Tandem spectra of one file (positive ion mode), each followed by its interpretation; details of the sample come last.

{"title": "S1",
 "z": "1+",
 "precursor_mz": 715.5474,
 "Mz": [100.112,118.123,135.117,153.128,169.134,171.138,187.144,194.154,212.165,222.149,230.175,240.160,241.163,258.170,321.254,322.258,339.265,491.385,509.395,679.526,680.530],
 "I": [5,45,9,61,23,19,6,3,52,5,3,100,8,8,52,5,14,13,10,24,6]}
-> C39H75N2O9+; most likely C39H74N2O9 as [M+H]+. No structure assigned. tR 8.5 min.
Fragment ions: 100.112 C6H14N+; 118.123 C6H16NO+; 135.117 C10H15+; 153.128 C10H17O+; 169.134 C9H17N2O+; 171.138 C10H19O2+; 187.144 C9H19N2O2+; 212.165 C12H22NO2+; 222.149 C13H20NO2+; 240.160 C13H22NO3+; 258.170 C13H24NO4+; 321.254 C19H33N2O2+; 339.265 C19H35N2O3+; 509.395 C29H53N2O5+; 679.526 C39H71N2O7+

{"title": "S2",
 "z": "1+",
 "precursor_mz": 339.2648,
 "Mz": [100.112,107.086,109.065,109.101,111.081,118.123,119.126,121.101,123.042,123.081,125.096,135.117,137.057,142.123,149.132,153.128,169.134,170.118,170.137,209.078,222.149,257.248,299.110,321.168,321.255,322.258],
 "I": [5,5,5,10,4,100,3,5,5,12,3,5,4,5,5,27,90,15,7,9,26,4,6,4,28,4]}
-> C19H35N2O3+; most likely C19H34N2O3 as [M+H]+. No structure assigned. tR 7.2 min.
Fragment ions: 100.112 C6H14N+; 107.086 C8H11+; 109.065 C7H9O+; 109.101 C8H13+; 118.123 C6H16NO+; 121.101 C9H13+; 123.081 C8H11O+; 135.117 C10H15+; 142.123 C8H16NO+; 149.132 C11H17+; 153.128 C10H17O+; 169.134 C9H17N2O+; 170.118 C9H16NO2+; 222.149 C13H20NO2+; 321.255 C19H33N2O2+

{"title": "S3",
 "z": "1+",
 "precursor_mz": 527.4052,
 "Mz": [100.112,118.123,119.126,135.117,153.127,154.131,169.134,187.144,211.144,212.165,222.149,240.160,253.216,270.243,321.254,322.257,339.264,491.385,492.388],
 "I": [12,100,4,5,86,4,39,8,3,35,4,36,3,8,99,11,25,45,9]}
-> C29H55N2O6+; most likely C29H54N2O6 as [M+H]+. No structure assigned. tR 8.1 min.
Fragment ions: 100.112 C6H14N+; 118.123 C6H16NO+; 135.117 C10H15+; 153.127 C10H17O+; 169.134 C9H17N2O+; 187.144 C9H19N2O2+; 212.165 C12H22NO2+; 240.160 C13H22NO3+; 270.243 C16H32NO2+; 321.254 C19H33N2O2+; 339.264 C19H35N2O3+; 491.385 C29H51N2O4+

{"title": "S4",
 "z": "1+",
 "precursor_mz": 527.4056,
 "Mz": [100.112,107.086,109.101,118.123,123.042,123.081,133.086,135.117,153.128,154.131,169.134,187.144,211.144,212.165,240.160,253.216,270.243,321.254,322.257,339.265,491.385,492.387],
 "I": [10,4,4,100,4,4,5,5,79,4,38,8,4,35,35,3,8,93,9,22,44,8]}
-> C29H55N2O6+; most likely C29H54N2O6 as [M+H]+. No structure assigned. tR 8.5 min.
Fragment ions: 100.112 C6H14N+; 118.123 C6H16NO+; 123.081 C8H11O+; 135.117 C10H15+; 153.128 C10H17O+; 169.134 C9H17N2O+; 187.144 C9H19N2O2+; 212.165 C12H22NO2+; 240.160 C13H22NO3+; 270.243 C16H32NO2+; 321.254 C19H33N2O2+; 339.265 C19H35N2O3+; 491.385 C29H51N2O4+

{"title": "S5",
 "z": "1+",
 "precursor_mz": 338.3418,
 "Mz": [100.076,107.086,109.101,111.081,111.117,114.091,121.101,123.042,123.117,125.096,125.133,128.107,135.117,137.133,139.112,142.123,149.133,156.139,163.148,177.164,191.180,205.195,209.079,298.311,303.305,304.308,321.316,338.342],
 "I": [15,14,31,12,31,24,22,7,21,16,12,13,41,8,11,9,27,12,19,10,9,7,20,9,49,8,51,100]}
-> Tentative: FA 22:1 amide (C22H43NO, [M+H]+). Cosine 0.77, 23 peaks. tR 8.5 min.
Fragment ions: 100.076 C5H10NO+; 107.086 C8H11+; 109.101 C8H13+; 111.117 C8H15+; 114.091 C6H12NO+; 121.101 C9H13+; 123.117 C9H15+; 125.096 C8H13O+; 128.107 C7H14NO+; 135.117 C10H15+; 137.133 C10H17+; 139.112 C9H15O+; 142.123 C8H16NO+; 149.133 C11H17+; 156.139 C9H18NO+; 163.148 C12H19+; 177.164 C13H21+; 303.305 C22H39+; 321.316 C22H41O+; 338.342 C22H44NO+ (precursor)

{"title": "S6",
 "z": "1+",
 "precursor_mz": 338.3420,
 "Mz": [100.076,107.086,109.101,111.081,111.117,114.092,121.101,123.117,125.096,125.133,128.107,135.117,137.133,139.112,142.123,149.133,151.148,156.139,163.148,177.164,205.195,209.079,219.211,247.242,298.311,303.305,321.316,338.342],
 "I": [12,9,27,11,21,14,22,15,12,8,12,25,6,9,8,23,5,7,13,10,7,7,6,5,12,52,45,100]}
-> C22H43NO, [M+H]+: FA 22:1 amide or an isomer (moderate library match). tR 8.6 min.
Fragment ions: 109.101 C8H13+; 111.117 C8H15+; 114.092 C6H12NO+; 121.101 C9H13+; 123.117 C9H15+; 125.133 C9H17+; 128.107 C7H14NO+; 135.117 C10H15+; 137.133 C10H17+; 139.112 C9H15O+; 142.123 C8H16NO+; 149.133 C11H17+; 151.148 C11H19+; 156.139 C9H18NO+; 163.148 C12H19+; 177.164 C13H21+; 303.305 C22H39+; 321.316 C22H41O+; 338.342 C22H44NO+ (precursor)

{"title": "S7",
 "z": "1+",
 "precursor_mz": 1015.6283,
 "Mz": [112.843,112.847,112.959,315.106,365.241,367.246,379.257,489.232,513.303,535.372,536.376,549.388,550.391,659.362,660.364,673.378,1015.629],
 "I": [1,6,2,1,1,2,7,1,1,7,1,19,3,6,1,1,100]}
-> No confident match or formula. tR 8.1 min.

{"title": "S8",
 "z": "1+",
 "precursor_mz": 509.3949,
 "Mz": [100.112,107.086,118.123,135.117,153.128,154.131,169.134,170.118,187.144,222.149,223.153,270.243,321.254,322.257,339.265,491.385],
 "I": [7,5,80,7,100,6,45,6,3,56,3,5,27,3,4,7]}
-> C29H53N2O5+; most likely C29H52N2O5 as [M+H]+. No structure assigned. tR 8.5 min.
Fragment ions: 100.112 C6H14N+; 107.086 C8H11+; 118.123 C6H16NO+; 135.117 C10H15+; 153.128 C10H17O+; 169.134 C9H17N2O+; 170.118 C9H16NO2+; 222.149 C13H20NO2+; 270.243 C16H32NO2+; 321.254 C19H33N2O2+; 339.265 C19H35N2O3+; 491.385 C29H51N2O4+

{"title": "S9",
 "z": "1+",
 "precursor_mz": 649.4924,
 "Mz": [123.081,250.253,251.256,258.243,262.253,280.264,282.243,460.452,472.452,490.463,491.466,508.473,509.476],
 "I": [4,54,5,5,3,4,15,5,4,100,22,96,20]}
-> C34H70N2O7P+; most likely C34H69N2O7P as [M+H]+. No structure assigned. tR 7.7 min.
Fragment ions: 123.081 C8H11O+; 250.253 C17H32N+; 258.243 C15H32NO2+; 282.243 C17H32NO2+; 460.452 C31H58NO+; 472.452 C32H58NO+; 490.463 C32H60NO2+; 508.473 C32H62NO3+

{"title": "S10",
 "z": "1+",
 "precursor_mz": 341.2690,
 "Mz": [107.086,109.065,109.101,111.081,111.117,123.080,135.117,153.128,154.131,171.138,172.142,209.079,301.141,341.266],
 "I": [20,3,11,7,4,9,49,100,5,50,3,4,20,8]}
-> Level 3: related to FA 13:1 ester of 3-hydroxydecanoic acid, with -C3H6 (-42.0470 Da). 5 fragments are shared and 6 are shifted. Formula C20H36O4, [M+H]+. The formula is firmer than the structure. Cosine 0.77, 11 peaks. tR 7.6 min.
Fragment ions: 107.086 C8H11+; 109.101 C8H13+; 111.081 C7H11O+; 111.117 C8H15+; 135.117 C10H15+; 153.128 C10H17O+; 171.138 C10H19O2+; 341.266 C20H37O4+ (precursor)

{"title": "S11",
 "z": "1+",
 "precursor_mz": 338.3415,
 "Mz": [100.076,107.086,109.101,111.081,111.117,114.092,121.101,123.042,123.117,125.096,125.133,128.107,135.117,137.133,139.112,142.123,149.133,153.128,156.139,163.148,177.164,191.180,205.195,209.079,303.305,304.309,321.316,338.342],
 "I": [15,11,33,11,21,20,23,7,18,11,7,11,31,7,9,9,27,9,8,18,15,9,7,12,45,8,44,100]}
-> [M+H]+ of C22H43NO. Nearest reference: FA 22:1 amide; the fit is partial. The chain is known only by its carbons and double bonds. tR 8.4 min.
Fragment ions: 109.101 C8H13+; 111.117 C8H15+; 114.092 C6H12NO+; 121.101 C9H13+; 123.117 C9H15+; 125.133 C9H17+; 128.107 C7H14NO+; 135.117 C10H15+; 137.133 C10H17+; 139.112 C9H15O+; 142.123 C8H16NO+; 149.133 C11H17+; 153.128 C10H17O+; 156.139 C9H18NO+; 163.148 C12H19+; 177.164 C13H21+; 303.305 C22H39+; 321.316 C22H41O+; 338.342 C22H44NO+ (precursor)

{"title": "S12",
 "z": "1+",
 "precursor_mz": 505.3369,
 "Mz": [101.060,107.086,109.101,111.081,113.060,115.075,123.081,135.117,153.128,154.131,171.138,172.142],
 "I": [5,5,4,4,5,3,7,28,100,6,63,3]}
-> Level 3: C26H48O9 | [M+H]+ | Rha-C10-C10 or isomer | CCCCCCCC(CC(=O)O)OC(=O)CC(CCCCCCC)OC1OC(C)C(O)C(O)C1O. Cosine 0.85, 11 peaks. tR 7.7 min.
Fragment ions: 101.060 C5H9O2+; 107.086 C8H11+; 109.101 C8H13+; 111.081 C7H11O+; 115.075 C6H11O2+; 135.117 C10H15+; 153.128 C10H17O+; 171.138 C10H19O2+

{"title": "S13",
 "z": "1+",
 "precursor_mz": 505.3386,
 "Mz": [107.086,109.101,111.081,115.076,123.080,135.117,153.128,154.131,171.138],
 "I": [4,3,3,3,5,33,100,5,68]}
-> Neutral formula C26H48O9 ([M+H]+); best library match Rha-C10-C10, SMILES C(=O)(O)CC(CCCCCCC)OC(=O)CC(CCCCCCC)OC1OC(C)C(O)C(O)C1O. No standard was run, so an isomer is possible. tR 7.5 min.
Fragment ions: 107.086 C8H11+; 109.101 C8H13+; 111.081 C7H11O+; 115.076 C6H11O2+; 135.117 C10H15+; 153.128 C10H17O+; 171.138 C10H19O2+

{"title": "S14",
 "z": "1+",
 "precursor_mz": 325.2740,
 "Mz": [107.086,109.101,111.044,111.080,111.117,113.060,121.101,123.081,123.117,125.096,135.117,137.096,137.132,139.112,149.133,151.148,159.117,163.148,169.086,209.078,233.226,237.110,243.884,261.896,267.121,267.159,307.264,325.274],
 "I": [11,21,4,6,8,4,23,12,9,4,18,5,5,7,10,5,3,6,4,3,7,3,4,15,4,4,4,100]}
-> Composition C20H37O3+; not identified further. tR 7.5 min.
Fragment ions: 107.086 C8H11+; 109.101 C8H13+; 111.044 C6H7O2+; 111.080 C7H11O+; 111.117 C8H15+; 113.060 C6H9O2+; 121.101 C9H13+; 123.081 C8H11O+; 123.117 C9H15+; 125.096 C8H13O+; 135.117 C10H15+; 137.096 C9H13O+; 137.132 C10H17+; 139.112 C9H15O+; 149.133 C11H17+; 151.148 C11H19+; 159.117 C12H15+; 163.148 C12H19+; 169.086 C9H13O3+; 233.226 C17H29+; 307.264 C20H35O2+; 325.274 C20H37O3+ (precursor)

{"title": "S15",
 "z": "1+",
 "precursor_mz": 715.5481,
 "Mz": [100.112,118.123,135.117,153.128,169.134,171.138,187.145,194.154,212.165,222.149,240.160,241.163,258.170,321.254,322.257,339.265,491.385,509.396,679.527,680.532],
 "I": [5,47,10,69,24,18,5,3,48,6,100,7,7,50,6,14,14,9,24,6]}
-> C39H75N2O9+; most likely C39H74N2O9 as [M+H]+. No structure assigned. tR 8.4 min.
Fragment ions: 100.112 C6H14N+; 118.123 C6H16NO+; 135.117 C10H15+; 153.128 C10H17O+; 169.134 C9H17N2O+; 171.138 C10H19O2+; 187.145 C9H19N2O2+; 212.165 C12H22NO2+; 222.149 C13H20NO2+; 240.160 C13H22NO3+; 258.170 C13H24NO4+; 321.254 C19H33N2O2+; 339.265 C19H35N2O3+; 509.396 C29H53N2O5+; 679.527 C39H71N2O7+

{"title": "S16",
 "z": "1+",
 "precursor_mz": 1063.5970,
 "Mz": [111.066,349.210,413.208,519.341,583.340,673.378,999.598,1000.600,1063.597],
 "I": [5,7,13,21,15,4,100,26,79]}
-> Unknown. tR 7.8 min.

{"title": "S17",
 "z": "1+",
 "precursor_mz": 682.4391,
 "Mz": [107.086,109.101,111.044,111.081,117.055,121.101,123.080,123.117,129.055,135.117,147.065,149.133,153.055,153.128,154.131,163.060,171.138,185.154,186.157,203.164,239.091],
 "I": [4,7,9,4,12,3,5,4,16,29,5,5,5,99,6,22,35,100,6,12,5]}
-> C33H64NO13+; most likely C33H60O13 as [M+NH4]+. No structure assigned. tR 7.7 min.
Fragment ions: 107.086 C8H11+; 109.101 C8H13+; 111.044 C6H7O2+; 117.055 C5H9O3+; 123.080 C8H11O+; 129.055 C6H9O3+; 135.117 C10H15+; 147.065 C6H11O4+; 149.133 C11H17+; 153.055 C8H9O3+; 153.128 C10H17O+; 163.060 C6H11O5+; 171.138 C10H19O2+; 185.154 C11H21O2+; 203.164 C11H23O3+; 239.091 C12H15O5+

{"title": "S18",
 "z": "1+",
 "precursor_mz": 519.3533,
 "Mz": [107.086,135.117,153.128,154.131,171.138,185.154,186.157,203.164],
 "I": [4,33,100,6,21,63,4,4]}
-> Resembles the [M+H]+ spectrum of Rha-C10-C10 (CCCCCCCC(CC(=O)O)OC(=O)CC(CCCCCCC)OC1OC(C)C(O)C(O)C1O, m/z 505.3371); the precursor differs by +CH2. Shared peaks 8, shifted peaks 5. That gives C27H50O9 ([M+H]+). Reads as one more CH2 (methylated form or homolog). Treat the relationship as a lead only. tR 7.9 min.
Fragment ions: 107.086 C8H11+; 135.117 C10H15+; 153.128 C10H17O+; 171.138 C10H19O2+; 185.154 C11H21O2+; 203.164 C11H23O3+

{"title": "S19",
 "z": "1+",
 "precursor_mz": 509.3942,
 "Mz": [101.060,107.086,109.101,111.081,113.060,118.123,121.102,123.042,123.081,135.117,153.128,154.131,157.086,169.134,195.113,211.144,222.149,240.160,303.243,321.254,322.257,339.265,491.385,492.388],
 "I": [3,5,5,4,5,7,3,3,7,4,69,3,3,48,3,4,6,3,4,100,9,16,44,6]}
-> Composition C29H53N2O5+; not identified further. tR 8.2 min.
Fragment ions: 107.086 C8H11+; 109.101 C8H13+; 111.081 C7H11O+; 113.060 C6H9O2+; 118.123 C6H16NO+; 123.081 C8H11O+; 135.117 C10H15+; 153.128 C10H17O+; 169.134 C9H17N2O+; 211.144 C11H19N2O2+; 222.149 C13H20NO2+; 303.243 C19H31N2O+; 321.254 C19H33N2O2+; 339.265 C19H35N2O3+; 491.385 C29H51N2O4+

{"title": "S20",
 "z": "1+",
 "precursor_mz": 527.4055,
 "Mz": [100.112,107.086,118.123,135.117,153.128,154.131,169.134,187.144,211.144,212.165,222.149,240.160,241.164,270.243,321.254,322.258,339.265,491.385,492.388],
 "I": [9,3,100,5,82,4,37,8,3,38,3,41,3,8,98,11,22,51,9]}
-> C29H55N2O6+; most likely C29H54N2O6 as [M+H]+. No structure assigned. Class: Carboxylic acids and derivatives. tR 8.4 min.
Fragment ions: 100.112 C6H14N+; 118.123 C6H16NO+; 135.117 C10H15+; 153.128 C10H17O+; 169.134 C9H17N2O+; 187.144 C9H19N2O2+; 212.165 C12H22NO2+; 240.160 C13H22NO3+; 270.243 C16H32NO2+; 321.254 C19H33N2O2+; 339.265 C19H35N2O3+; 491.385 C29H51N2O4+

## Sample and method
Organism: Variovorax sp. YR634
MS platform: Q Exactive
Extract: methanol-water (1:1)
Medium: R2A
Method: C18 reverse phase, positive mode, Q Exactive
Material: culture supernatant
Strain: Variovorax sp. YR634
Data set: Populus trees 153 microbial isolates
Tags: Populus tree, Plant-microbiome
